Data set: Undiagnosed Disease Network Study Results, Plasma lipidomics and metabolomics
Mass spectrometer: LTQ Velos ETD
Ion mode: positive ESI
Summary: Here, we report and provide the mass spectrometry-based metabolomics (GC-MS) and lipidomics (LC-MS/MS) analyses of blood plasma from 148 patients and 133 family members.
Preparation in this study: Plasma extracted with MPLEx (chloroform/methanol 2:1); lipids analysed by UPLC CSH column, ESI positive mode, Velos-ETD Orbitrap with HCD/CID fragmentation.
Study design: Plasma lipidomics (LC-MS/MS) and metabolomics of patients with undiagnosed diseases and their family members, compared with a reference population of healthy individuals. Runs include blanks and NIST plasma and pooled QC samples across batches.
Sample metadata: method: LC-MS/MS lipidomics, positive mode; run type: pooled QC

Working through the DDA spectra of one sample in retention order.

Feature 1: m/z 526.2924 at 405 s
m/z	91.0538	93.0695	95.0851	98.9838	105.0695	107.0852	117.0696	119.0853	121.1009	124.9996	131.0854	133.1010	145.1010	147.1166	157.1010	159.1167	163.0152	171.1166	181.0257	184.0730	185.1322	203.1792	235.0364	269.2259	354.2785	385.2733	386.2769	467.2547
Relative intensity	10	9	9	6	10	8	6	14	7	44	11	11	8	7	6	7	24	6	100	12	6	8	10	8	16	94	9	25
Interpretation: Composition C27H45NO7P+; not identified further. Likely class: Glycerophospholipids.
Peak formulas, by exact mass: 91.0538 C7H7+; 93.0695 C7H9+; 95.0851 C7H11+; 98.9838 H4O4P+; 105.0695 C8H9+; 107.0852 C8H11+; 117.0696 C9H9+; 119.0853 C9H11+; 121.1009 C9H13+; 124.9996 C2H6O4P+; 131.0854 C10H11+; 133.1010 C10H13+; 145.1010 C11H13+; 147.1166 C11H15+; 157.1010 C12H13+; 159.1167 C12H15+; 163.0152 C5H8O4P+; 171.1166 C13H15+; 181.0257 C5H10O5P+; 184.0730 C5H15NO4P+; 185.1322 C14H17+; 203.1792 C15H23+; 235.0364 C8H12O6P+; 269.2259 C20H29+; 354.2785 C24H36NO+; 385.2733 C25H37O3+; 467.2547 C25H40O6P+

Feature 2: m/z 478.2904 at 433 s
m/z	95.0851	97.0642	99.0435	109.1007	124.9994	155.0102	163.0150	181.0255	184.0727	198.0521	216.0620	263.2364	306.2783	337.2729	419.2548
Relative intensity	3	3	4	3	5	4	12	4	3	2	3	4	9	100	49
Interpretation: lysophosphatidylethanolamine; LPE 18:2; C23H44NO7P; [M+H]+.
Peak formulas, by exact mass: 163.0150 C5H8O4P+; 181.0255 C5H10O5P+; 263.2364 C18H31O+; 306.2783 C20H36NO+; 337.2729 C21H37O3+; 419.2548 C21H40O6P+

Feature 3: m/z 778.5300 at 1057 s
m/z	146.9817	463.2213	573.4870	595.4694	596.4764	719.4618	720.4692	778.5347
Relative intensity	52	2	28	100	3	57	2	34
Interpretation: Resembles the [M+Na]+ spectrum of PC 34:1 (m/z 782.5670); the precursor differs by -H4. Formula C42H78NO8P, [M+Na]+. Most simply four fewer hydrogens (two more double bonds or rings), position undetermined.
Peak formulas, by exact mass: 146.9817 C2H5NaO4P+; 778.5347 precursor

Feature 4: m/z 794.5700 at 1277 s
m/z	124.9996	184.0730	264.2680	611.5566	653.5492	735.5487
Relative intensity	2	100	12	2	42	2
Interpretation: Composition C45H81NO8P+; not identified further. Likely class: Glycerophospholipids.
Peak formulas, by exact mass: 184.0730 C5H15NO4P+; 264.2680 C18H34N+; 653.5492 C43H73O4+

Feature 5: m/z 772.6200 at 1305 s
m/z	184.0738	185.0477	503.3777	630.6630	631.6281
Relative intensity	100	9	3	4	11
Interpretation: Level 3: PC O-36:2 | C44H86NO7P | [M+H]+. Sum composition; the individual chains are not resolved.

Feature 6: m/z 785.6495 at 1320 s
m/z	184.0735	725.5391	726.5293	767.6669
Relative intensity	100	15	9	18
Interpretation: SM 40:2;O2, C45H89N2O6P, [M+H]+; sphingomyelin by its class-specific fragments.
Peak formulas, by exact mass: 184.0735 C5H15NO4P+

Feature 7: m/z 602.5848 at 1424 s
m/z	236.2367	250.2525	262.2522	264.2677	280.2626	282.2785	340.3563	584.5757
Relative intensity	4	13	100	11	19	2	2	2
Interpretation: Composition C40H76NO2+; not identified further. Likely class: Fatty Acyls.
Peak formulas, by exact mass: 236.2367 C16H30N+; 250.2525 C17H32N+; 262.2522 C18H32N+; 264.2677 C18H34N+; 280.2626 C18H34NO+

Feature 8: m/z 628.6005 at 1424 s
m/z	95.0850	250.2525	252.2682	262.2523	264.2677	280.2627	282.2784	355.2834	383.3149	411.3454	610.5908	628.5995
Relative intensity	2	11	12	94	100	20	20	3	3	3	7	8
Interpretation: Cer 42:3;O2, C42H79NO3, [M+H-H2O]+; ceramide by its class-specific fragments. Only the total of carbons and double bonds is known.
Peak formulas, by exact mass: 250.2525 C17H32N+; 252.2682 C17H34N+; 262.2523 C18H32N+; 264.2677 C18H34N+; 280.2627 C18H34NO+; 282.2784 C18H36NO+; 610.5908 C42H76NO+; 628.5995 precursor

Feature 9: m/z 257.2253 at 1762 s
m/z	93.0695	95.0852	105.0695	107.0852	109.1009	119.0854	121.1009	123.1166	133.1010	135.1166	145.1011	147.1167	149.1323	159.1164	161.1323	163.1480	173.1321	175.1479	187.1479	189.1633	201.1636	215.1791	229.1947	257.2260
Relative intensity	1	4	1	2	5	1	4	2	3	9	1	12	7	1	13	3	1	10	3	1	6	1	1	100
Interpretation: Composition C19H29+; not identified further. Likely class: Steroids and steroid derivatives.
Peak formulas, by exact mass: 93.0695 C7H9+; 95.0852 C7H11+; 105.0695 C8H9+; 107.0852 C8H11+; 109.1009 C8H13+; 119.0854 C9H11+; 121.1009 C9H13+; 123.1166 C9H15+; 133.1010 C10H13+; 135.1166 C10H15+; 145.1011 C11H13+; 147.1167 C11H15+; 149.1323 C11H17+; 159.1164 C12H15+; 161.1323 C12H17+; 163.1480 C12H19+; 173.1321 C13H17+; 175.1479 C13H19+; 187.1479 C14H19+; 189.1633 C14H21+; 201.1636 C15H21+; 215.1791 C16H23+; 229.1947 C17H25+; 257.2260 precursor
